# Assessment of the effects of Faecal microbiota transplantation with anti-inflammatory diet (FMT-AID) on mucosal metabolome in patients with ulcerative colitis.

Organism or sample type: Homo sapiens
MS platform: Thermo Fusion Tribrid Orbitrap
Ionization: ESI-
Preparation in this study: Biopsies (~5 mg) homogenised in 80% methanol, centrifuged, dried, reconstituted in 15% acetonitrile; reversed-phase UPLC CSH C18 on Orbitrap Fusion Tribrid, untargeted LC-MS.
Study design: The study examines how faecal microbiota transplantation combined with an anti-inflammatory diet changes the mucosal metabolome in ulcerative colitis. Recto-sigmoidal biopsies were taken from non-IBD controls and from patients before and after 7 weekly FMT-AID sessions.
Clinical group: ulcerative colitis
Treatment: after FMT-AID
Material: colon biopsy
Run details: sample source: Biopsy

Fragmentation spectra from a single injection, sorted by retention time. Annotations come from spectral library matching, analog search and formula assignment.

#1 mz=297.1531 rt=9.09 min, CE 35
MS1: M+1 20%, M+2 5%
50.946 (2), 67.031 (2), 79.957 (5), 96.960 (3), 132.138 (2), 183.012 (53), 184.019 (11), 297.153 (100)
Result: C16H25O3S-; most likely C16H26O3S as [M-H]-. No structure assigned. Estimated probability 0.98.
Assigned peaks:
297.153 = C16H25O3S- (precursor)
184.019 = C8H8O3S-•
183.012 = C8H7O3S-
Ranked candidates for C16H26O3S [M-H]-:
4-decan-3-ylbenzenesulfonic acid, CCCCCCCC(CC)c1ccc(S(=O)(=O)O)cc1, p=18%
4-decan-2-ylbenzenesulfonic acid, CCCCCCCCC(C)c1ccc(S(=O)(=O)O)cc1, p=7%
4-decylbenzenesulfonic acid, CCCCCCCCCCc1ccc(S(=O)(=O)O)cc1, p=5%
4-decan-5-ylbenzenesulfonic acid, CCCCCC(CCCC)c1ccc(S(=O)(=O)O)cc1, p=4%
C10-LAS, CCCCCCC(CCC)c1ccc(S(=O)(=O)O)cc1, p=4%
none of these, p=62%

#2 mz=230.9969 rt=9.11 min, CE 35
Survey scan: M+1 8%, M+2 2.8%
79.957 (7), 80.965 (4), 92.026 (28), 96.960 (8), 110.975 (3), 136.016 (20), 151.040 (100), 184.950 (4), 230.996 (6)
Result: C8H7O6S-; most likely C8H8O6S as [M-H]-. No structure assigned. Estimated probability 0.99.
Assigned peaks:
230.996 = C8H7O6S- (precursor)
151.040 = C8H7O3-
136.016 = C7H4O3-•
96.960 = HO4S-
92.026 = C6H4O-•
80.965 = HO3S-
Ranked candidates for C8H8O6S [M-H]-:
methyl-4-hydroxybenzoate O-sulfate, COC(=O)c1ccc(OS(=O)(=O)O)cc1, p=27%
Vanillin-4-sulfate, COc1cc(C=O)ccc1OS(=O)(=O)O, p=4%
COC(=O)c1cccc(OS(=O)(=O)O)c1 (in silico), p=4%
none of these, p=65%

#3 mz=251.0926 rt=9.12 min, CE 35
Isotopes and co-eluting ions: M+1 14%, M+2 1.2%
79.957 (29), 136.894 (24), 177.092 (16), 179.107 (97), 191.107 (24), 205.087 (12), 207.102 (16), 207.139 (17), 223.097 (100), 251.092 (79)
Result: The ion is C13H15O5-. Estimated probability 0.99.
Assigned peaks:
251.092 = C13H15O5- (precursor)
223.097 = C12H15O4-
207.102 = C12H15O3-
205.087 = C12H13O3-
179.107 = C11H15O2-
177.092 = C11H13O2-

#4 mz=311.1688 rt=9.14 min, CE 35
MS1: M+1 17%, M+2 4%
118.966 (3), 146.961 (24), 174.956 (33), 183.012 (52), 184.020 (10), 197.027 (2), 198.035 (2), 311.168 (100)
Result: The ion is C17H27O3S-. Estimated probability 1.00.
Assigned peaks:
311.168 = C17H27O3S- (precursor)
197.027 = C9H9O3S-
184.020 = C8H8O3S-•
183.012 = C8H7O3S-

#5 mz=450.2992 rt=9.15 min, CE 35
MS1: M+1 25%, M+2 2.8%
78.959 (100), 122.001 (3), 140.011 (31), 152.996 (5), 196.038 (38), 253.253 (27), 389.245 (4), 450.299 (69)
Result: The ion is C22H45NO6P-. Estimated probability 1.00.
Assigned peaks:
450.299 = C22H45NO6P- (precursor)
253.253 = C17H33O-
196.038 = C5H11NO5P-
152.996 = C3H6O5P-
140.011 = C2H7NO4P-
78.959 = O3P-

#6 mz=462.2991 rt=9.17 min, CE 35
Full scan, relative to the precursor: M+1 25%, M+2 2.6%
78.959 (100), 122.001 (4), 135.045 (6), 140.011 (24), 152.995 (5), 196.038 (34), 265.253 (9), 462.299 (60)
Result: The ion is C23H45NO6P-. Estimated probability 1.00.
Assigned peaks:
462.299 = C23H45NO6P- (precursor)
265.253 = C18H33O-
196.038 = C5H11NO5P-
152.995 = C3H6O5P-
140.011 = C2H7NO4P-
135.045 = C8H7O2-
78.959 = O3P-

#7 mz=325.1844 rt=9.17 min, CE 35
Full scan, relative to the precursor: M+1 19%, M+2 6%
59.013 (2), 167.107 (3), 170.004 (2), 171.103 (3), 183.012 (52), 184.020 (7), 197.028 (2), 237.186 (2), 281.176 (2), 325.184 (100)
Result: C18H29O3S-; most likely C18H30O3S as [M-H]-. No structure assigned. Estimated probability 0.98.
Assigned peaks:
325.184 = C18H29O3S- (precursor)
237.186 = C15H25O2-
197.028 = C9H9O3S-
184.020 = C8H8O3S-•
183.012 = C8H7O3S-
171.103 = C9H15O3-
167.107 = C10H15O2-
Ranked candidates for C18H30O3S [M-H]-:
4-dodecan-2-ylbenzenesulfonic acid, CCCCCCCCCCC(C)c1ccc(S(=O)(=O)O)cc1, p=24%
4-dodecan-3-ylbenzenesulfonic acid, CCCCCCCCCC(CC)c1ccc(S(=O)(=O)O)cc1, p=23%
Dodecylbenzenesulfonic acid, CCCCCCCCCCCCc1ccc(S(=O)(=O)O)cc1, p=5%
none of these, p=48%

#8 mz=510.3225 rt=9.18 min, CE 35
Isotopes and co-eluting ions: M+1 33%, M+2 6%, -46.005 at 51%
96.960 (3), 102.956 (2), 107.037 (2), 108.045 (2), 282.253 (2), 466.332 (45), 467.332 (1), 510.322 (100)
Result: The ion is C31H44NO5-. Estimated probability 0.97.
Assigned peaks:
510.322 = C31H44NO5- (precursor)
466.332 = C30H44NO3-
108.045 = C6H6NO-

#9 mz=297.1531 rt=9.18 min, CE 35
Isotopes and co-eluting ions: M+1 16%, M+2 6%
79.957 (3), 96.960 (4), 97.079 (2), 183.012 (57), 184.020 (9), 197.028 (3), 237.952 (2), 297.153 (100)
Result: C16H25O3S-; most likely C16H26O3S as [M-H]-. No structure assigned. Estimated probability 0.98.
Assigned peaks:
297.153 = C16H25O3S- (precursor)
197.028 = C9H9O3S-
184.020 = C8H8O3S-•
183.012 = C8H7O3S-
Ranked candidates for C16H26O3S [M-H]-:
4-decan-3-ylbenzenesulfonic acid, CCCCCCCC(CC)c1ccc(S(=O)(=O)O)cc1, p=19%
4-decan-2-ylbenzenesulfonic acid, CCCCCCCCC(C)c1ccc(S(=O)(=O)O)cc1, p=7%
4-decylbenzenesulfonic acid, CCCCCCCCCCc1ccc(S(=O)(=O)O)cc1, p=5%
4-decan-5-ylbenzenesulfonic acid, CCCCCC(CCCC)c1ccc(S(=O)(=O)O)cc1, p=4%
C10-LAS, CCCCCCC(CCC)c1ccc(S(=O)(=O)O)cc1, p=4%
none of these, p=61%

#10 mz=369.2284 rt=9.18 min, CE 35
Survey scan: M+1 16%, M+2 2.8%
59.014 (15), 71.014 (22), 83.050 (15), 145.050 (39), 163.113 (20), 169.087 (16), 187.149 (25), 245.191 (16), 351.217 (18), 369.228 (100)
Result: C20H33O6-; most likely C20H34O6 as [M-H]-. No structure assigned. Estimated probability 0.96.
Assigned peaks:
369.228 = C20H33O6- (precursor)
351.217 = C20H31O5-
245.191 = C17H25O-
187.149 = C14H19-
169.087 = C9H13O3-
163.113 = C11H15O-
145.050 = C6H9O4-
83.050 = C5H7O-
71.014 = C3H3O2-
59.014 = C2H3O2-

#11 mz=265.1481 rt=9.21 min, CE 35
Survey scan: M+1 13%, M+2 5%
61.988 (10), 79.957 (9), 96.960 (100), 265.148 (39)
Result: The ion is C12H25O4S-. Estimated probability 1.00.
Assigned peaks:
265.148 = C12H25O4S- (precursor)
96.960 = HO4S-

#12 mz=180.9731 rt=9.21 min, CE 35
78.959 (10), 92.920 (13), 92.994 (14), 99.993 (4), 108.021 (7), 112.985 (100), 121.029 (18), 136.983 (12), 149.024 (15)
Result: The ion is C3HF3NaO4-. This ion alone may not settle the call. Estimated probability 0.91.
Assigned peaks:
136.983 = C2HF3NaO2-
112.985 = C2F3O2-

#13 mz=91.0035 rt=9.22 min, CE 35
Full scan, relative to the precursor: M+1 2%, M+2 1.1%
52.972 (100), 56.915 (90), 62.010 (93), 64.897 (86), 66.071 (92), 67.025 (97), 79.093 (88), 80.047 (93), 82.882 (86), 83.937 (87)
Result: Unassigned.

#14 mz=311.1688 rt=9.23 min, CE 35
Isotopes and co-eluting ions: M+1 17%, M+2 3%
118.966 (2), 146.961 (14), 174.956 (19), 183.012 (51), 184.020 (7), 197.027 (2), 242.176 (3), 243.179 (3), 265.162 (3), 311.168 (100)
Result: The ion is C17H27O3S-. Estimated probability 1.00.
Assigned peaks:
311.168 = C17H27O3S- (precursor)
197.027 = C9H9O3S-
184.020 = C8H8O3S-•
183.012 = C8H7O3S-

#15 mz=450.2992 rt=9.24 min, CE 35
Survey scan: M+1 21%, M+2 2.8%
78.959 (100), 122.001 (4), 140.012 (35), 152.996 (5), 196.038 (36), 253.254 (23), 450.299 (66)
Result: The ion is C22H45NO6P-. Estimated probability 1.00.
Assigned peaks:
450.299 = C22H45NO6P- (precursor)
253.254 = C17H33O-
196.038 = C5H11NO5P-
152.996 = C3H6O5P-
140.012 = C2H7NO4P-
78.959 = O3P-

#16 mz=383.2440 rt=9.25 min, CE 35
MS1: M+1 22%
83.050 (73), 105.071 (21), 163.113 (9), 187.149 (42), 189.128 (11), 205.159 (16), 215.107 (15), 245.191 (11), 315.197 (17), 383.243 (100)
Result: C21H35O6-; most likely C21H36O6 as [M-H]-. No structure assigned. Likely class: Fatty Acyls. Estimated probability 0.98.
Assigned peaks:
383.243 = C21H35O6- (precursor)
315.197 = C20H27O3-
245.191 = C17H25O-
205.159 = C14H21O-
189.128 = C13H17O-
187.149 = C14H19-
163.113 = C11H15O-
105.071 = C8H9-
83.050 = C5H7O-

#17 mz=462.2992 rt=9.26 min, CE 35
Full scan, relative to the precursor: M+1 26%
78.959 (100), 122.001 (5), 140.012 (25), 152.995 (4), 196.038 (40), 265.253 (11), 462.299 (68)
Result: The ion is C23H45NO6P-. Estimated probability 1.00.
Assigned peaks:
462.299 = C23H45NO6P- (precursor)
265.253 = C18H33O-
196.038 = C5H11NO5P-
152.995 = C3H6O5P-
140.012 = C2H7NO4P-
122.001 = C2H5NO3P-
78.959 = O3P-

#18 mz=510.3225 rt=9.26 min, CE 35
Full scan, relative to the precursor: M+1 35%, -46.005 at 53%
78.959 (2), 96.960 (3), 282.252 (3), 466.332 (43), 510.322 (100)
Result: The ion is C31H44NO5-. Likely class: Steroids and steroid derivatives. Estimated probability 0.93.
Assigned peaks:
510.322 = C31H44NO5- (precursor)
466.332 = C30H44NO3-

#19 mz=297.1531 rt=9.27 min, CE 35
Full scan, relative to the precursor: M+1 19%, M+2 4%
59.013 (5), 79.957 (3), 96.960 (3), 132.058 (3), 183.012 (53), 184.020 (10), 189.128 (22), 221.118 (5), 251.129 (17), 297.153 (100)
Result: C16H25O3S-; most likely C16H26O3S as [M-H]-. No structure assigned. Estimated probability 0.98.
Assigned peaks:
297.153 = C16H25O3S- (precursor)
221.118 = C13H17O3-
189.128 = C13H17O-
184.020 = C8H8O3S-•
183.012 = C8H7O3S-
59.013 = C2H3O2-
Ranked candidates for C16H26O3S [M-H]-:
4-decan-3-ylbenzenesulfonic acid, CCCCCCCC(CC)c1ccc(S(=O)(=O)O)cc1, p=4%
C10-LAS, CCCCCCC(CCC)c1ccc(S(=O)(=O)O)cc1, p=4%
4-decan-2-ylbenzenesulfonic acid, CCCCCCCCC(C)c1ccc(S(=O)(=O)O)cc1, p=3%
none of these, p=89%

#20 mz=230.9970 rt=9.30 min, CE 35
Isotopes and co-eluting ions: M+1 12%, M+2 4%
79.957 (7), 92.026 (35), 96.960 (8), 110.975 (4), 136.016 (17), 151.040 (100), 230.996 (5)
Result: C8H7O6S-; most likely C8H8O6S as [M-H]-. No structure assigned. Estimated probability 0.98.
Assigned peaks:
230.996 = C8H7O6S- (precursor)
151.040 = C8H7O3-
136.016 = C7H4O3-•
96.960 = HO4S-
92.026 = C6H4O-•
Ranked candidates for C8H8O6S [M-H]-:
methyl-4-hydroxybenzoate O-sulfate, COC(=O)c1ccc(OS(=O)(=O)O)cc1, p=49%
Vanillin-4-sulfate, COc1cc(C=O)ccc1OS(=O)(=O)O, p=4%
COC(=O)c1cccc(OS(=O)(=O)O)c1 (in silico), p=3%
none of these, p=44%

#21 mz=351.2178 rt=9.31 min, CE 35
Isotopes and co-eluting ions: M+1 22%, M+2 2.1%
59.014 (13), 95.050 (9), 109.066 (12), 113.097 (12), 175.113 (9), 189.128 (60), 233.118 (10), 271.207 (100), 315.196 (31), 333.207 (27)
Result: Putatively Prostaglandin E2 (C20H32O5, [M-H]-): CCCCCC(O)C=CC1C(O)CC(=O)C1CC=CCCCC(=O)O Could also be prostaglandin h2 (CCCCCC(O)C=CC1C2CC(OO2)C1CC=CCCCC(=O)O).
Assigned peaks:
333.207 = C20H29O4-
315.196 = C20H27O3-
271.207 = C19H27O-
233.118 = C14H17O3-
189.128 = C13H17O-
175.113 = C12H15O-
113.097 = C7H13O-
109.066 = C7H9O-
95.050 = C6H7O-
59.014 = C2H3O2-

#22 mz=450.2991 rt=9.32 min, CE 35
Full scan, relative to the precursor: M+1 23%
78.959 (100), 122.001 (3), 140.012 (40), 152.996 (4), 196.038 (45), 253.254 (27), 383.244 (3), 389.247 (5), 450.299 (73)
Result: The ion is C22H45NO6P-. Estimated probability 1.00.
Assigned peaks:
450.299 = C22H45NO6P- (precursor)
253.254 = C17H33O-
196.038 = C5H11NO5P-
140.012 = C2H7NO4P-
78.959 = O3P-

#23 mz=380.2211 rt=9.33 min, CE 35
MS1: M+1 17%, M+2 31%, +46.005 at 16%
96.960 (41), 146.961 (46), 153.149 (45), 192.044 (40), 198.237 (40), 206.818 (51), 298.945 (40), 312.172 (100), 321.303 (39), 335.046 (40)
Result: Not annotated.

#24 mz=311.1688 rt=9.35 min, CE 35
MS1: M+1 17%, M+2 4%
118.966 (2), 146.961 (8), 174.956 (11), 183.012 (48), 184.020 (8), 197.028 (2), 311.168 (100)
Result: The ion is C17H27O3S-. Estimated probability 1.00.
Assigned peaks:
311.168 = C17H27O3S- (precursor)
184.020 = C8H8O3S-•
183.012 = C8H7O3S-

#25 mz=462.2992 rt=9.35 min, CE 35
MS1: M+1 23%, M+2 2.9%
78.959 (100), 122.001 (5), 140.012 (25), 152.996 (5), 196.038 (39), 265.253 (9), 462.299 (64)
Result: The ion is C23H45NO6P-. Estimated probability 1.00.
Assigned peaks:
462.299 = C23H45NO6P- (precursor)
265.253 = C18H33O-
196.038 = C5H11NO5P-
152.996 = C3H6O5P-
140.012 = C2H7NO4P-
122.001 = C2H5NO3P-
78.959 = O3P-

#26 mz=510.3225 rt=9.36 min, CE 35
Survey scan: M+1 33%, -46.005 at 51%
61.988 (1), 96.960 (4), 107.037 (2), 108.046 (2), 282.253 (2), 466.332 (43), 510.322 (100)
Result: The ion is C31H44NO5-. Estimated probability 0.93.
Assigned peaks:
510.322 = C31H44NO5- (precursor)
466.332 = C30H44NO3-
108.046 = C6H6NO-

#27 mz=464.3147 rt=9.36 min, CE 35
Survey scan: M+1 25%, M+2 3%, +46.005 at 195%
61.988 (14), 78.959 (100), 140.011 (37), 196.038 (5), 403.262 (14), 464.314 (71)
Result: The ion is C23H47NO6P-. Estimated probability 1.00.
Assigned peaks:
464.314 = C23H47NO6P- (precursor)
403.262 = C21H40O5P-
196.038 = C5H11NO5P-
140.011 = C2H7NO4P-
78.959 = O3P-

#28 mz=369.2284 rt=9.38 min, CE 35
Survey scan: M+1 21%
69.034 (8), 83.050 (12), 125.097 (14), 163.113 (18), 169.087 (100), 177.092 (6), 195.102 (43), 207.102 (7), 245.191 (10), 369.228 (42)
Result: Level 3: C20H34O6 | [M-H]- | TXB2 or isomer | C(C=CCCCC(=O)O)C1C(O)CC(O)OC1C=CC(O)CCCCC.
Assigned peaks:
369.228 = C20H33O6- (precursor)
195.102 = C11H15O3-
177.092 = C11H13O2-
169.087 = C9H13O3-
125.097 = C8H13O-
69.034 = C4H5O-

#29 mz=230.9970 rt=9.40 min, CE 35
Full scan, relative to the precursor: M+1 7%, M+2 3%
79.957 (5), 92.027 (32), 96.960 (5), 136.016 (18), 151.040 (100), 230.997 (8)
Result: C8H7O6S-; most likely C8H8O6S as [M-H]-. No structure assigned. Estimated probability 0.99.
Assigned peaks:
230.997 = C8H7O6S- (precursor)
151.040 = C8H7O3-
136.016 = C7H4O3-•
96.960 = HO4S-
92.027 = C6H4O-•
Ranked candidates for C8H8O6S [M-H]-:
methyl-4-hydroxybenzoate O-sulfate, COC(=O)c1ccc(OS(=O)(=O)O)cc1, p=49%
Vanillin-4-sulfate, COc1cc(C=O)ccc1OS(=O)(=O)O, p=4%
COC(=O)c1cccc(OS(=O)(=O)O)c1 (in silico), p=3%
none of these, p=44%

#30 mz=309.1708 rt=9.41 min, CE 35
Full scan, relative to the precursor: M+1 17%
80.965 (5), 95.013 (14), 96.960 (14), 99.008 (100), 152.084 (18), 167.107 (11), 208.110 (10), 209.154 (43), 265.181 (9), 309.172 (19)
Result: The ion is C17H25O5-. Estimated probability 1.00.
Assigned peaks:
309.172 = C17H25O5- (precursor)
265.181 = C16H25O3-
209.154 = C13H21O2-
167.107 = C10H15O2-
152.084 = C9H12O2-•
99.008 = C4H3O3-
95.013 = C5H3O2-

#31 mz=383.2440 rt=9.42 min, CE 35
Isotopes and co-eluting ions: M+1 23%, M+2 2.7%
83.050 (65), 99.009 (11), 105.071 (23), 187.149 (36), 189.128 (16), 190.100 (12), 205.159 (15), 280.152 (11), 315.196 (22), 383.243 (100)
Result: C21H35O6-; most likely C21H36O6 as [M-H]-. No structure assigned. Estimated probability 0.93.
Assigned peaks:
383.243 = C21H35O6- (precursor)
315.196 = C20H27O3-
205.159 = C14H21O-
190.100 = C12H14O2-•
189.128 = C13H17O-
187.149 = C14H19-
105.071 = C8H9-
99.009 = C4H3O3-
83.050 = C5H7O-

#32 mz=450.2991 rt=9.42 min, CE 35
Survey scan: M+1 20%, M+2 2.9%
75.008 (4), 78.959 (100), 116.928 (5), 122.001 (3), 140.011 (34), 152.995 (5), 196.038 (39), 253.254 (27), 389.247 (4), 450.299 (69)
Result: The ion is C22H45NO6P-. Estimated probability 1.00.
Assigned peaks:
450.299 = C22H45NO6P- (precursor)
389.247 = C20H38O5P-
253.254 = C17H33O-
196.038 = C5H11NO5P-
152.995 = C3H6O5P-
140.011 = C2H7NO4P-
78.959 = O3P-
75.008 = C2H3O3-

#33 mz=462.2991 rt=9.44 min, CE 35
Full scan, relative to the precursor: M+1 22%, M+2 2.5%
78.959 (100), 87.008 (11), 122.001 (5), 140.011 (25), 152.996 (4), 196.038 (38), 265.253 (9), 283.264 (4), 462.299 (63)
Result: The ion is C23H45NO6P-. Likely class: Glycerophospholipids. Estimated probability 1.00.
Assigned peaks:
462.299 = C23H45NO6P- (precursor)
283.264 = C18H35O2-
265.253 = C18H33O-
196.038 = C5H11NO5P-
152.996 = C3H6O5P-
140.011 = C2H7NO4P-
122.001 = C2H5NO3P-
87.008 = C3H3O3-
78.959 = O3P-

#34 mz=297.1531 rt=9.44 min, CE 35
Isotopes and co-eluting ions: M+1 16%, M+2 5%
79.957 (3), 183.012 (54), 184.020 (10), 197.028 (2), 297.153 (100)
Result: C16H25O3S-; most likely C16H26O3S as [M-H]-. No structure assigned. Estimated probability 0.99.
Assigned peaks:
297.153 = C16H25O3S- (precursor)
184.020 = C8H8O3S-•
183.012 = C8H7O3S-
Ranked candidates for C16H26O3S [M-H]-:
4-decan-3-ylbenzenesulfonic acid, CCCCCCCC(CC)c1ccc(S(=O)(=O)O)cc1, p=19%
4-decan-2-ylbenzenesulfonic acid, CCCCCCCCC(C)c1ccc(S(=O)(=O)O)cc1, p=7%
4-decylbenzenesulfonic acid, CCCCCCCCCCc1ccc(S(=O)(=O)O)cc1, p=5%
4-decan-5-ylbenzenesulfonic acid, CCCCCC(CCCC)c1ccc(S(=O)(=O)O)cc1, p=4%
C10-LAS, CCCCCCC(CCC)c1ccc(S(=O)(=O)O)cc1, p=4%
none of these, p=61%

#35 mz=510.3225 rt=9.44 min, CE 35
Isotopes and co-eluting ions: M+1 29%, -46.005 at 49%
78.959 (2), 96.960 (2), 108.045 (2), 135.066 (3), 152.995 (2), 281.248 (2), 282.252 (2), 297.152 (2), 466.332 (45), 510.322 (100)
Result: The ion is C31H44NO5-. Estimated probability 0.93.
Assigned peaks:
510.322 = C31H44NO5- (precursor)
466.332 = C30H44NO3-
135.066 = C5H11O4-

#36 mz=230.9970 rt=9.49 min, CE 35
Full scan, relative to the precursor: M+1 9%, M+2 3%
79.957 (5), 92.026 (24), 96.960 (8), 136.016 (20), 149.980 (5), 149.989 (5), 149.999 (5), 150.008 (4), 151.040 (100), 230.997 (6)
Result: C8H7O6S-; most likely C8H8O6S as [M-H]-. No structure assigned. Estimated probability 0.97.
Assigned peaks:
230.997 = C8H7O6S- (precursor)
151.040 = C8H7O3-
136.016 = C7H4O3-•
96.960 = HO4S-
92.026 = C6H4O-•
Ranked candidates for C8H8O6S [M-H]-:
methyl-4-hydroxybenzoate O-sulfate, COC(=O)c1ccc(OS(=O)(=O)O)cc1, p=49%
Vanillin-4-sulfate, COc1cc(C=O)ccc1OS(=O)(=O)O, p=4%
COC(=O)c1cccc(OS(=O)(=O)O)c1 (in silico), p=3%
none of these, p=44%

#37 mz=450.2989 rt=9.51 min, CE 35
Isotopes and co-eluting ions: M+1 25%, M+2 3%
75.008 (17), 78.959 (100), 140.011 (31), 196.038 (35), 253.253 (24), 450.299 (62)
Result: The ion is C22H45NO6P-. Estimated probability 1.00.
Assigned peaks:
450.299 = C22H45NO6P- (precursor)
253.253 = C17H33O-
196.038 = C5H11NO5P-
140.011 = C2H7NO4P-
78.959 = O3P-
75.008 = C2H3O3-

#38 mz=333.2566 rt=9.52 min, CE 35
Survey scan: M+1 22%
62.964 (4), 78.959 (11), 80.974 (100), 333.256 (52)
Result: C18H38O3P-; most likely C18H39O3P as [M-H]-. No structure assigned. Estimated probability 0.95.
Assigned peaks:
333.256 = C18H38O3P- (precursor)
80.974 = H2O3P-
78.959 = O3P-
Ranked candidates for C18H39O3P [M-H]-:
CCCCCCCCCCCCCCCCCCO[PH](=O)O, p=29%
octadecan-3-yl dihydrogen phosphite, CCCCCCCCCCCCCCCC(CC)OP(O)O, p=3%
CC(C)CCCCCCCCCCCCCCCOP(O)O (in silico), p=3%
none of these, p=65%
